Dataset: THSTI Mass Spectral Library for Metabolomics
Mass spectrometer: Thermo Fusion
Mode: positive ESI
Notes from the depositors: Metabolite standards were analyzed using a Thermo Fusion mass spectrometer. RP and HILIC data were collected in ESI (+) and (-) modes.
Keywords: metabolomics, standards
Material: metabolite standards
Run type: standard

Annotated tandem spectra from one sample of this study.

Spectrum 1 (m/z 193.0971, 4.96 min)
106.029 100 C6H4NO+ loss of C4H9NO
147.092 12 C9H11N2+ loss of CH2O2
148.076 23 C9H10NO+ loss of CH3NO
What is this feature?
Likely formula C10H12N2O2 ([M+H]+, ion C10H13N2O2+). Estimated probability 0.98.
Structure candidates for C10H12N2O2 [M+H]+, most likely first: 0.48 3-(4-Formylaminobutyryl)pyridine, O=CNCCCC(=O)c1cccnc1; 0.52 not listed

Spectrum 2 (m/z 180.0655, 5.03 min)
64.964 5
80.066 5
84.103 5
84.961 20
103.962 6
134.060 100 C8H8NO+ loss of CH2O2
Identity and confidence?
Likely formula C9H9NO3 ([M+H]+, ion C9H10NO3+). Estimated probability 0.94.

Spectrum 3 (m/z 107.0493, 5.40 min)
79.055 6 C6H7+ loss of CO
91.055 45
93.037 4
95.049 100
105.046 25
105.071 6
107.050 22
What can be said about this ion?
The ion is C7H7O+. Estimated probability 1.00.

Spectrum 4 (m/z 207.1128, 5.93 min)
84.960 11
106.029 100 C6H4NO+ loss of C5H11NO
148.076 34 C9H10NO+ loss of C2H5NO
Which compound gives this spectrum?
Likely formula C11H14N2O2 ([M+H]+, ion C11H15N2O2+). Estimated probability 0.91.

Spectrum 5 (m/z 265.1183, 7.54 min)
114.055 22 C5H8NO2+ (piece *C(=O)CCNC(C)=O)
124.077 13 C7H10NO+ loss of C6H7NO3
136.076 100 C8H10NO+ loss of C5H7NO3
160.076 23 C10H10NO+ loss of C3H7NO3
178.087 19 C10H12NO2+ loss of C3H5NO2
188.071 15 C11H10NO2+ loss of C2H7NO2
Which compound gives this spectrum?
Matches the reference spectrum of N-gamma-Acetyl-N-2-formyl-5-methoxykynurenamine. Formula C13H16N2O4, ion [M+H]+, structure COc1ccc(NC=O)c(C(=O)CCNC(C)=O)c1. (Organic oxygen compounds > Organooxygen compounds)

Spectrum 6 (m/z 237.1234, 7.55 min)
91.058 13
114.056 27 C5H8NO2+ loss of C7H9NO
136.076 100 C8H10NO+ loss of C4H7NO2
149.024 5
160.077 20
178.087 8 C10H12NO2+ loss of C2H5NO
192.211 4
223.066 27
What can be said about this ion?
Likely formula C12H16N2O3 ([M+H]+, ion C12H17N2O3+). Estimated probability 0.98.
Structure candidates for C12H16N2O3 [M+H]+, most likely first: 0.49 N1-Acetyl-5-methoxykynuramine, COc1ccc(N)c(C(=O)CCNC(C)=O)c1; 0.51 not listed

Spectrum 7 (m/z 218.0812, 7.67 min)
65.067 4
99.038 4
142.902 4
162.055 100 C9H8NO2+ loss of C3H4O
190.051 4
190.086 79 C11H12NO2+ loss of CO
What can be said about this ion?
The ion is C12H12NO3+. Estimated probability 0.99.

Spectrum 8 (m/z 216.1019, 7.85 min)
131.073 5
143.073 10 C10H9N+•
154.065 6 C11H8N+ loss of C2H6O2
155.073 11 C11H9N+•
158.060 5 C10H8NO+ loss of C3H6O
159.068 72 C10H9NO+•
167.073 5
170.097 5 C12H12N+ loss of CH2O2
173.084 14 C11H11NO+•
174.092 100 C11H12NO+ loss of C2H2O
175.095 4
183.068 22 C12H9NO+•
186.055 11 C11H8NO2+ loss of C2H6
198.092 27 C13H12NO+ loss of H2O
201.079 7
216.102 27 precursor
Identity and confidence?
Likely formula C13H13NO2 ([M+H]+, ion C13H14NO2+). Estimated probability 0.96.

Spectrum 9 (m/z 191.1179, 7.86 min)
84.960 17
117.041 4
131.074 24
143.073 34 C10H9N+•
144.082 5 C10H10N+ loss of CH5NO
145.124 4
159.068 89 C10H9NO+•
172.218 4
174.092 100 C11H12NO+ loss of NH3
184.091 4
What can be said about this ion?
5-methoxytryptamine, C11H14N2O, [M+H]+, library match (level 2). SMILES COc1ccc2[nH]cc(CCN)c2c1 Isomers are not excluded. Compound class: Organoheterocyclic compounds > Indoles and derivatives.

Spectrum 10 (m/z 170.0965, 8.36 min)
84.960 9
92.050 46 C6H6N+ loss of C6H6
93.058 100 C6H7N+•
106.944 11
170.097 25 precursor
What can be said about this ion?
The ion is C12H12N+. Class: Benzene and substituted derivatives. Estimated probability 1.00.

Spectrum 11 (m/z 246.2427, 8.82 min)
84.960 26
88.077 83
102.092 23
106.087 41
158.114 5
158.928 18
161.070 6
176.940 12
183.101 5
228.232 39 C14H30NO+ loss of H2O
246.243 100 precursor
Best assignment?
The ion is C14H32NO2+. Estimated probability 1.00.

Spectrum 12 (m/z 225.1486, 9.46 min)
81.070 2 C6H9+ loss of C7H12O3
83.086 2 C6H11+ loss of C7H10O3
90.891 2
95.086 3 C7H11+ loss of C6H10O3
97.066 6 C6H9O+ loss of C7H12O2
109.066 10 C7H9O+ loss of C6H12O2
109.102 3 C8H13+ loss of C5H8O3
111.081 2 C7H11O+ loss of C6H10O2
123.081 3 C8H11O+ loss of C5H10O2
149.060 2
149.097 2 C10H13O+ loss of C3H8O2
155.071 2
177.092 3 C11H13O2+ loss of C2H8O
210.125 15 C12H18O3+•
225.149 100 precursor
Identity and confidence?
Likely formula C13H20O3 ([M+H]+, ion C13H21O3+). Class: Pyrans. Estimated probability 0.96.
